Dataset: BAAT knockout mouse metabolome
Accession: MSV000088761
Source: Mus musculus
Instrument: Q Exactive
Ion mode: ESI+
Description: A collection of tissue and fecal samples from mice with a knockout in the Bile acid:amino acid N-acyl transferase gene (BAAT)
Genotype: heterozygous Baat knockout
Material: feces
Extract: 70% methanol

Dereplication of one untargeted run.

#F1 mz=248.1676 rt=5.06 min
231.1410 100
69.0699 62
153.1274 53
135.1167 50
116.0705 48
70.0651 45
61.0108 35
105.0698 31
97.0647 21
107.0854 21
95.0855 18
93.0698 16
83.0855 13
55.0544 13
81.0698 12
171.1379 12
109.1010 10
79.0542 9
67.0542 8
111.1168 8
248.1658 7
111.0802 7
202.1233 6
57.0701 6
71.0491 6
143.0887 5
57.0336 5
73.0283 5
The ion is C12H26NO2S+.
Peak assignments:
  248.1658 = C12H26NO2S+ (precursor)
  231.1410 = C12H23O2S+ (loss of NH3)
  171.1379 = C10H19O2+ (loss of C2H7NS)
  153.1274 = C10H17O+ (loss of C2H9NOS)
  143.0887 = C8H15S+ (loss of C4H11NO2)
  135.1167 = C10H15+ (loss of C2H11NO2S)
  116.0705 = C5H10NO2+ (loss of C7H16S)
  111.1168 = C8H15+ (loss of C4H11NO2S)
  111.0802 = C7H11O+ (loss of C5H15NOS)
  109.1010 = C8H13+ (loss of C4H13NO2S)
  107.0854 = C8H11+ (loss of C4H15NO2S)
  105.0698 = C8H9+ (loss of C4H17NO2S)
  97.0647 = C6H9O+ (loss of C6H17NOS)
  95.0855 = C7H11+ (loss of C5H15NO2S)
  93.0698 = C7H9+ (loss of C5H17NO2S)
  83.0855 = C6H11+ (loss of C6H15NO2S)
  81.0698 = C6H9+ (loss of C6H17NO2S)
  79.0542 = C6H7+ (loss of C6H19NO2S)
  73.0283 = C3H5O2+ (loss of C9H21NS)
  71.0491 = C4H7O+ (loss of C8H19NOS)
  70.0651 = C4H8N+ (loss of C8H18O2S)
  69.0699 = C5H9+ (loss of C7H17NO2S)
  67.0542 = C5H7+ (loss of C7H19NO2S)
  61.0108 = C2H5S+ (loss of C10H21NO2)
  57.0701 = C4H9+ (loss of C8H17NO2S)
  57.0336 = C3H5O+ (loss of C9H21NOS)
  55.0544 = C4H7+ (loss of C8H19NO2S)

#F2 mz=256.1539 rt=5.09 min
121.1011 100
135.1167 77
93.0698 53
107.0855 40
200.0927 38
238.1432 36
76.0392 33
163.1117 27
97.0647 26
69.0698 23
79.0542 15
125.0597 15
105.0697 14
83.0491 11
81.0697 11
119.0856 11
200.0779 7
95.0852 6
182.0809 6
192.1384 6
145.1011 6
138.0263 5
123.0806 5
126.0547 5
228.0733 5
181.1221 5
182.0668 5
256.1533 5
The ion is C13H22NO4+. Likely class: Carboxylic acids and derivatives.
Peak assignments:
  256.1533 = C13H22NO4+ (precursor)
  238.1432 = C13H20NO3+ (loss of H2O)
  192.1384 = C12H18NO+ (loss of CH2O2 + H2O)
  182.0809 = C9H12NO3+ (loss of C4H10O)
  181.1221 = C11H17O2+ (loss of C2H5NO2)
  163.1117 = C11H15O+ (loss of C2H7NO3)
  145.1011 = C11H13+ (loss of C2H9NO4)
  135.1167 = C10H15+ (loss of C3H7NO4)
  126.0547 = C6H8NO2+ (loss of C7H14O2)
  125.0597 = C7H9O2+ (loss of C6H13NO2)
  123.0806 = C8H11O+ (loss of C5H11NO3)
  121.1011 = C9H13+ (loss of C4H9NO4)
  119.0856 = C9H11+ (loss of C4H11NO4)
  107.0855 = C8H11+ (loss of C5H11NO4)
  105.0697 = C8H9+ (loss of C5H13NO4)
  97.0647 = C6H9O+ (loss of C7H13NO3)
  95.0852 = C7H11+ (loss of C6H11NO4)
  93.0698 = C7H9+ (loss of C6H13NO4)
  83.0491 = C5H7O+ (loss of C8H15NO3)
  81.0697 = C6H9+ (loss of C7H13NO4)
  79.0542 = C6H7+ (loss of C7H15NO4)
  76.0392 = C2H6NO2+ (loss of C11H16O2)
  69.0698 = C5H9+ (loss of C8H13NO4)

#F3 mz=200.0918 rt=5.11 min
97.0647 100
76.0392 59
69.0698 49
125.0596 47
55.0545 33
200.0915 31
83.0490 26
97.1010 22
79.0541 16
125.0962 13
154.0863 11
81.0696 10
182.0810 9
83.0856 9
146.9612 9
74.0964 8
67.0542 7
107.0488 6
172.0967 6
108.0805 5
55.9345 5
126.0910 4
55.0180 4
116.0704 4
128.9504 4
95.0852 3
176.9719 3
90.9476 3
The ion is C9H14NO4+. May be an in-source fragment of F2.
Peak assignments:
  200.0915 = C9H14NO4+ (precursor)
  182.0810 = C9H12NO3+ (loss of H2O)
  172.0967 = C8H14NO3+ (loss of CO)
  154.0863 = C8H12NO2+ (loss of CH2O2)
  126.0910 = C7H12NO+ (loss of C2H2O3)
  125.0962 = C8H13O+ (loss of CHNO3)
  125.0596 = C7H9O2+ (loss of C2H5NO2)
  116.0704 = C5H10NO2+ (loss of C4H4O2)
  108.0805 = C7H10N+ (loss of C2H4O4)
  107.0488 = C7H7O+ (loss of C2H7NO3)
  97.1010 = C7H13+ (loss of C2HNO4)
  97.0647 = C6H9O+ (loss of C3H5NO3)
  83.0856 = C6H11+ (loss of C3H3NO4)
  83.0490 = C5H7O+ (loss of C4H7NO3)
  81.0696 = C6H9+ (loss of C3H5NO4)
  79.0541 = C6H7+ (loss of C3H7NO4)
  76.0392 = C2H6NO2+ (loss of C7H8O2)
  69.0698 = C5H9+ (loss of C4H5NO4)
  67.0542 = C5H7+ (loss of C4H7NO4)
  55.0545 = C4H7+ (loss of C5H7NO4)
  55.0180 = C3H3O+ (loss of C6H11NO3)

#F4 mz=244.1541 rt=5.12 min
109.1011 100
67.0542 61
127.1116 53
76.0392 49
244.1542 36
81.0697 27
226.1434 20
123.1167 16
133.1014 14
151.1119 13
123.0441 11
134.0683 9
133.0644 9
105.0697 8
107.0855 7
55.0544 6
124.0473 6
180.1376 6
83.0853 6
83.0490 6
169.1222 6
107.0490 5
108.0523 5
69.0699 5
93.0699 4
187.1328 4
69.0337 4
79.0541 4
The ion is C12H22NO4+.
Peak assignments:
  244.1542 = C12H22NO4+ (precursor)
  226.1434 = C12H20NO3+ (loss of H2O)
  180.1376 = C11H18NO+ (loss of CH2O2 + H2O)
  169.1222 = C10H17O2+ (loss of C2H5NO2)
  151.1119 = C10H15O+ (loss of C2H7NO3)
  133.1014 = C10H13+ (loss of C2H9NO4)
  133.0644 = C9H9O+ (loss of C3H13NO3)
  127.1116 = C8H15O+ (loss of C4H7NO3)
  123.1167 = C9H15+ (loss of C3H7NO4)
  123.0441 = C7H7O2+ (loss of C5H15NO2)
  109.1011 = C8H13+ (loss of C4H9NO4)
  107.0855 = C8H11+ (loss of C4H11NO4)
  107.0490 = C7H7O+ (loss of C5H15NO3)
  105.0697 = C8H9+ (loss of C4H13NO4)
  83.0853 = C6H11+ (loss of C6H11NO4)
  83.0490 = C5H7O+ (loss of C7H15NO3)
  81.0697 = C6H9+ (loss of C6H13NO4)
  76.0392 = C2H6NO2+ (loss of C10H16O2)
  69.0699 = C5H9+ (loss of C7H13NO4)
  67.0542 = C5H7+ (loss of C7H15NO4)
  55.0544 = C4H7+ (loss of C8H15NO4)

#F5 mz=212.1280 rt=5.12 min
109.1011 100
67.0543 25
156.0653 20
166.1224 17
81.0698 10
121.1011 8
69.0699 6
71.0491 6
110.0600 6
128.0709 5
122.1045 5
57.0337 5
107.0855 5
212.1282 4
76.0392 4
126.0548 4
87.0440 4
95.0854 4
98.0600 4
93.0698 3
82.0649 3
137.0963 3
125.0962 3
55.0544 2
The ion is C11H18NO3+. Likely class: Carboxylic acids and derivatives.
Peak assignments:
  212.1282 = C11H18NO3+ (precursor)
  166.1224 = C10H16NO+ (loss of CH2O2)
  156.0653 = C7H10NO3+ (loss of C4H8)
  128.0709 = C6H10NO2+ (loss of C5H8O)
  121.1011 = C9H13+ (loss of C2H5NO3)
  110.0600 = C6H8NO+ (loss of C5H10O2)
  109.1011 = C8H13+ (loss of C3H5NO3)
  107.0855 = C8H11+ (loss of C3H7NO3)
  81.0698 = C6H9+ (loss of C5H9NO3)
  76.0392 = C2H6NO2+ (loss of C9H12O)
  71.0491 = C4H7O+ (loss of C7H11NO2)
  69.0699 = C5H9+ (loss of C6H9NO3)
  67.0543 = C5H7+ (loss of C6H11NO3)
  57.0337 = C3H5O+ (loss of C8H13NO2)

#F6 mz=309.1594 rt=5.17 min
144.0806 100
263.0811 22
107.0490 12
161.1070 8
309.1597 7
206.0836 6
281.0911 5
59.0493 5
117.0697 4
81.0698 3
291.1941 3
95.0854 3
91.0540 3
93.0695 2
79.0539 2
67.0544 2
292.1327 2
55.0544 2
Ion C19H21N2O2+, likely [M+H]+ of C19H20N2O2; structure open.
Peak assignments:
  309.1597 = C19H21N2O2+ (precursor)
  161.1070 = C10H13N2+ (loss of C9H8O2)
  144.0806 = C10H10N+ (loss of C9H11NO2)
  107.0490 = C7H7O+
  59.0493 = C3H7O+
Candidates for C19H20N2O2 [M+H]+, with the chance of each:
  0.17 3-(4-hydroxyphenyl)-N-[2-(1H-indol-3-yl)ethyl]propanamide, O=C(CCc1ccc(O)cc1)NCCc1c[nH]c2ccccc12 (in silico)
  0.83 not listed

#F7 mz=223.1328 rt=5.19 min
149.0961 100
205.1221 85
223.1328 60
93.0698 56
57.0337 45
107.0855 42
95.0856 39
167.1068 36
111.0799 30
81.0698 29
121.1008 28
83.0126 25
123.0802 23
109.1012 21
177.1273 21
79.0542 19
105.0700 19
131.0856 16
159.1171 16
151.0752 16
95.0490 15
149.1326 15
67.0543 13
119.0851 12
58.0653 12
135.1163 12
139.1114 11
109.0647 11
The ion is C13H19O3+.
Peak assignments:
  223.1328 = C13H19O3+ (precursor)
  205.1221 = C13H17O2+ (loss of H2O)
  177.1273 = C12H17O+ (loss of CH2O2)
  167.1068 = C10H15O2+ (loss of C3H4O)
  159.1171 = C12H15+ (loss of CH2O2 + H2O)
  151.0752 = C9H11O2+ (loss of C4H8O)
  149.1326 = C11H17+ (loss of C2H2O3)
  149.0961 = C10H13O+ (loss of C3H6O2)
  139.1114 = C9H15O+ (loss of C4H4O2)
  135.1163 = C10H15+ (loss of C3H4O3)
  131.0856 = C10H11+ (loss of C3H8O3)
  123.0802 = C8H11O+ (loss of C5H8O2)
  121.1008 = C9H13+ (loss of C4H6O3)
  119.0851 = C9H11+ (loss of C4H8O3)
  111.0799 = C7H11O+ (loss of C6H8O2)
  109.1012 = C8H13+ (loss of C5H6O3)
  109.0647 = C7H9O+ (loss of C6H10O2)
  107.0855 = C8H11+ (loss of C5H8O3)
  105.0700 = C8H9+ (loss of C5H10O3)
  95.0856 = C7H11+ (loss of C6H8O3)
  95.0490 = C6H7O+ (loss of C7H12O2)
  93.0698 = C7H9+ (loss of C6H10O3)
  83.0126 = C4H3O2+ (loss of C9H16O)
  81.0698 = C6H9+ (loss of C7H10O3)
  79.0542 = C6H7+ (loss of C7H12O3)
  67.0543 = C5H7+ (loss of C8H12O3)
  57.0337 = C3H5O+ (loss of C10H14O2)

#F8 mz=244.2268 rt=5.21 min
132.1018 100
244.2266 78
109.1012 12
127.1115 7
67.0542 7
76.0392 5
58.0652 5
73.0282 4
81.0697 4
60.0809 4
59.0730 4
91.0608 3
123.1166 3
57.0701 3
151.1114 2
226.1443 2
The ion is C14H30NO2+.
Peak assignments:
  244.2266 = C14H30NO2+ (precursor)
  132.1018 = C6H14NO2+ (loss of C8H16)
  127.1115 = C8H15O+ (loss of C6H15NO)
  109.1012 = C8H13+ (loss of C6H17NO2)
  81.0697 = C6H9+ (loss of C8H21NO2)
  76.0392 = C2H6NO2+ (loss of C12H24)
  73.0282 = C3H5O2+ (loss of C11H25N)
  67.0542 = C5H7+ (loss of C9H23NO2)
  60.0809 = C3H10N+ (loss of C11H20O2)
  58.0652 = C3H8N+ (loss of C11H22O2)
Candidates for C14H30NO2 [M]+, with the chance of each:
  0.05 CCCCCCC(C)OC(=O)CC[N+](C)(C)C (in silico)
  0.05 CCCCCCCCOC(=O)CC[N+](C)(C)C (in silico)
  0.03 [3-(2-ethylhexoxy)-3-oxopropyl]-trimethylazanium, CCCCC(CC)COC(=O)CC[N+](C)(C)C
  0.87 not listed
